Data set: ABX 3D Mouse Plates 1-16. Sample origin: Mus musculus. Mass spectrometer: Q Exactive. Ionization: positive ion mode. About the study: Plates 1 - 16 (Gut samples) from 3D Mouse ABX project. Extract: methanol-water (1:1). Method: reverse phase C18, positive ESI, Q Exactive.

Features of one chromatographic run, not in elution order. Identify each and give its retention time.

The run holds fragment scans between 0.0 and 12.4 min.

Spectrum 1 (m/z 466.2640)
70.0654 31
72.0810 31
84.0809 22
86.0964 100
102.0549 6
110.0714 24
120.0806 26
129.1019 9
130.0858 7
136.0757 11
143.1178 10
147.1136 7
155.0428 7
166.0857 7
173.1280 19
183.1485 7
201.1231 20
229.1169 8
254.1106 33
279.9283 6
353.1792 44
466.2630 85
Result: Likely formula C20H37N5O6 ([M+Na]+, ion C20H37N5NaO6+). Another ion of the same compound would help confirm this. Elutes at 158 s.
Peak assignments: 70.0654: C4H8N+; 72.0810: C4H10N+; 84.0809: C5H10N+; 86.0964: C5H12N+; 102.0549: C4H8NO2+; 110.0714: C5H8N3+; 120.0806: C8H10N+; 129.1019: C6H13N2O+; 130.0858: C6H12NO2+; 136.0757: C8H10NO+; 143.1178: C7H15N2O+; 155.0428: C4H8N2NaO3+; 166.0857: C9H12NO2+; 173.1280: C8H17N2O2+; 183.1485: C10H19N2O+; 201.1231: C9H17N2O3+; 353.1792: C14H26N4NaO5+; 466.2630: precursor

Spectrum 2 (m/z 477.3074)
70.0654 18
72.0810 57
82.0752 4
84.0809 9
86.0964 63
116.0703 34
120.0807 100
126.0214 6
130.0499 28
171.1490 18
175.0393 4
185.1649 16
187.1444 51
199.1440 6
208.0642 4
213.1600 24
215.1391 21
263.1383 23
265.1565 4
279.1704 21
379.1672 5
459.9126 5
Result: Likely formula C25H40N4O5 ([M+H]+, ion C25H41N4O5+). Elutes at 204 s.
Peak assignments: 70.0654: C4H8N+; 72.0810: C4H10N+; 84.0809: C5H10N+; 86.0964: C5H12N+; 116.0703: C5H10NO2+; 120.0807: C8H10N+; 130.0499: C5H8NO3+; 171.1490: C9H19N2O+; 175.0393: C10H7O3+; 185.1649: C10H21N2O+; 187.1444: C9H19N2O2+; 199.1440: C10H19N2O2+; 213.1600: C11H21N2O2+; 215.1391: C10H19N2O3+; 263.1383: C14H19N2O3+; 279.1704: C15H23N2O3+

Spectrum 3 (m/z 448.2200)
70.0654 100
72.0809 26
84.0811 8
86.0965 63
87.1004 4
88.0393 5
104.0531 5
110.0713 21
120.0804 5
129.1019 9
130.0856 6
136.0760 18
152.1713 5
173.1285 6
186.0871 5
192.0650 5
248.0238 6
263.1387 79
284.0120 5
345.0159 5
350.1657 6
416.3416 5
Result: Likely formula C21H29N5O6 ([M+H]+, ion C21H30N5O6+). Elutes at 137 s.
Peak assignments: 70.0654: C4H8N+; 72.0809: C4H10N+; 84.0811: C5H10N+; 86.0965: C5H12N+; 88.0393: C3H6NO2+; 110.0713: C5H8N3+; 120.0804: C8H10N+; 129.1019: C6H13N2O+; 130.0856: C6H12NO2+; 136.0760: C8H10NO+; 173.1285: C8H17N2O2+; 186.0871: C7H12N3O3+; 192.0650: C10H10NO3+; 263.1387: C14H19N2O3+
Ranked candidates for C21H29N5O6 [M+H]+: CC(NC(=O)C(N)CC(N)=O)C(=O)N1CCCC1C(=O)NC(Cc1ccccc1)C(=O)O (in silico), p=0.13; NCC(=O)NC(CCC(N)=O)C(=O)N1CCCC1C(=O)NC(Cc1ccccc1)C(=O)O, p=0.10; other, p=0.77

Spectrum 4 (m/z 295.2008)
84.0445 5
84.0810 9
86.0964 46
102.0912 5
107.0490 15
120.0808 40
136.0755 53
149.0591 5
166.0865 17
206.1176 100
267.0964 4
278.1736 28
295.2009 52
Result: C16H27N2O3+ fits the precursor and fragments; [M+H]+ of C16H26N2O3. Structure not assigned. Elutes at 75 s.
Peak assignments: 84.0445: C4H6NO+; 84.0810: C5H10N+; 86.0964: C5H12N+; 102.0912: C5H12NO+; 107.0490: C7H7O+; 120.0808: C8H10N+; 136.0755: C8H10NO+; 149.0591: C9H9O2+; 166.0865: C9H12NO2+; 206.1176: C12H16NO2+ (loss of C4H11NO); 295.2009: precursor

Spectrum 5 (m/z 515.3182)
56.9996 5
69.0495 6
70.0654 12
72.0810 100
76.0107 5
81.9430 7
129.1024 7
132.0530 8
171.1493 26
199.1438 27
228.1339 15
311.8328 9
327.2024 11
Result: Likely formula C23H42N6O7 ([M+H]+, ion C23H43N6O7+). Elutes at 104 s.
Peak assignments: 70.0654: C4H8N+; 72.0810: C4H10N+; 129.1024: C6H13N2O+; 171.1493: C9H19N2O+; 199.1438: C10H19N2O2+; 228.1339: C10H18N3O3+; 327.2024: C15H27N4O4+

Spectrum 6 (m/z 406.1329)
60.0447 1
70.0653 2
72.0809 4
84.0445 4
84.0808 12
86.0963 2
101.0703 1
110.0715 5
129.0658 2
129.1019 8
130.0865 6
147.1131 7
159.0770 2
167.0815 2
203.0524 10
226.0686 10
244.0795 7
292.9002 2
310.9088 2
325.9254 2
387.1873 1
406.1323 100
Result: [M+Na]+ of C14H25NO11: Glycan Lacto-N-biose, CC(=O)NC1C(O)OC(CO)C(O)C1OC1OC(CO)C(O)C(O)C1O, or an isomer much like it. Elutes at 17 s.
Peak assignments: 60.0447: C2H6NO+; 70.0653: C4H8N+; 72.0809: C4H10N+; 84.0445: C4H6NO+; 84.0808: C5H10N+; 86.0963: C5H12N+; 130.0865: C6H12NO2+; 159.0770: C9H12NaO+; 203.0524: C6H12NaO6+; 226.0686: C8H13NNaO5+; 244.0795: C8H15NNaO6+; 406.1323: precursor
Ranked candidates for C14H25NO11 [M+Na]+: GlcNAcbeta1-3Galbeta, CC(=O)NC1C(OC2C(O)C(O)OC(CO)C2O)OC(CO)C(O)C1O, p=0.18; beta-GalNAc-(1->4)-Gal, CC(=O)NC1C(OC2C(CO)OC(O)C(O)C2O)OC(CO)C(O)C1O, p=0.06; Glycan Lacto-N-biose, CC(=O)NC1C(O)OC(CO)C(O)C1OC1OC(CO)C(O)C(O)C1O, p=0.04; 1D-myo-inositol 2-acetamido-2-deoxy-glucopyranoside, CC(=O)NC1C(OC2C(O)C(O)C(O)C(O)C2O)OC(CO)C(O)C1O, p=0.03; CC(=O)NC1C(CO)OC(O)C(O)C1OC1OC(CO)C(O)C(O)C1O, p=0.03; other, p=0.66

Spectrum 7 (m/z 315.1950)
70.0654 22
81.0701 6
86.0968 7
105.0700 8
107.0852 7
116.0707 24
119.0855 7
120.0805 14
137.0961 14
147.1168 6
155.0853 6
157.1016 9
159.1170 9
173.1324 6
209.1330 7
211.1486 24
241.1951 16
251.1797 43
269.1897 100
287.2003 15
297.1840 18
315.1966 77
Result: Formula only (level 4): ion C20H27O3+; adduct uncertain. Elutes at 188 s.
Peak assignments: 81.0701: C6H9+; 105.0700: C8H9+; 107.0852: C8H11+; 119.0855: C9H11+; 137.0961: C9H13O+; 147.1168: C11H15+; 155.0853: C12H11+; 157.1016: C12H13+; 159.1170: C12H15+; 173.1324: C13H17+; 209.1330: C16H17+; 211.1486: C16H19+; 241.1951: C18H25+ (loss of C2H2O3); 251.1797: C19H23+ (loss of CH2O2 + H2O); 269.1897: C19H25O+ (loss of CH2O2); 287.2003: C19H27O2+ (loss of CO); 297.1840: C20H25O2+ (loss of H2O); 315.1966: precursor

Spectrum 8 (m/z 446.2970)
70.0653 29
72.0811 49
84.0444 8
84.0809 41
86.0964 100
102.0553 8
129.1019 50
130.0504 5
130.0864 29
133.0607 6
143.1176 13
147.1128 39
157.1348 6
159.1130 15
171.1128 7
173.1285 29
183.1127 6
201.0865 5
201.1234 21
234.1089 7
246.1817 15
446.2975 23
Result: Likely formula C20H39N5O6 ([M+H]+, ion C20H40N5O6+). Likely class: Polypeptides. Elutes at 29 s.
Peak assignments: 70.0653: C4H8N+; 72.0811: C4H10N+; 84.0444: C4H6NO+; 84.0809: C5H10N+; 86.0964: C5H12N+; 102.0553: C4H8NO2+; 129.1019: C6H13N2O+; 130.0504: C5H8NO3+; 130.0864: C6H12NO2+; 133.0607: C4H9N2O3+; 143.1176: C7H15N2O+; 147.1128: C6H15N2O2+; 159.1130: C7H15N2O2+; 171.1128: C8H15N2O2+; 173.1285: C8H17N2O2+; 183.1127: C9H15N2O2+; 201.0865: C8H13N2O4+; 201.1234: C9H17N2O3+; 234.1089: C8H16N3O5+; 246.1817: C11H24N3O3+; 446.2975: precursor

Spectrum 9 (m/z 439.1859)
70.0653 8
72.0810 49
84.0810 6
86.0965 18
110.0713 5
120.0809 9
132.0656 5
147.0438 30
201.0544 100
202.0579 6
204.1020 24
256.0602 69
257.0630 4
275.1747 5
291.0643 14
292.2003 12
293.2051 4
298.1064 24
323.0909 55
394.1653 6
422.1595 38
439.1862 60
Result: Ion formula probably C24H27N2O6+. Elutes at 171 s.
Peak assignments: 70.0653: C4H8N+; 72.0810: C4H10N+; 84.0810: C5H10N+; 86.0965: C5H12N+; 120.0809: C8H10N+; 132.0656: C5H10NO3+; 147.0438: C9H7O2+; 201.0544: C12H9O3+; 204.1020: C12H14NO2+; 256.0602: C14H10NO4+; 275.1747: C16H23N2O2+; 291.0643: C18H11O4+; 298.1064: C17H16NO4+; 323.0909: C19H15O5+; 394.1653: C23H24NO5+ (loss of CH3NO); 422.1595: C24H24NO6+ (loss of NH3); 439.1862: precursor

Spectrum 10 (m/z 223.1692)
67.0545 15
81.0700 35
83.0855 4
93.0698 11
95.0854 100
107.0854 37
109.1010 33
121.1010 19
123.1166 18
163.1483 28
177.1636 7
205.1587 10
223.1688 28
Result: The ion is C14H23O2+. Elutes at 148 s.
Peak assignments: 67.0545: C5H7+; 81.0700: C6H9+; 83.0855: C6H11+; 93.0698: C7H9+; 95.0854: C7H11+; 107.0854: C8H11+; 109.1010: C8H13+; 121.1010: C9H13+; 123.1166: C9H15+; 163.1483: C12H19+ (loss of C2H4O2); 177.1636: C13H21+ (loss of CH2O2); 205.1587: C14H21O+ (loss of H2O); 223.1688: precursor

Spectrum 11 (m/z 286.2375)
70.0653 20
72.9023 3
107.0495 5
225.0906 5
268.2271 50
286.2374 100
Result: The ion is C16H32NO3+. Elutes at 200 s.
Peak assignments: 70.0653: C4H8N+; 107.0495: C7H7O+; 268.2271: C16H30NO2+ (loss of H2O); 286.2374: precursor
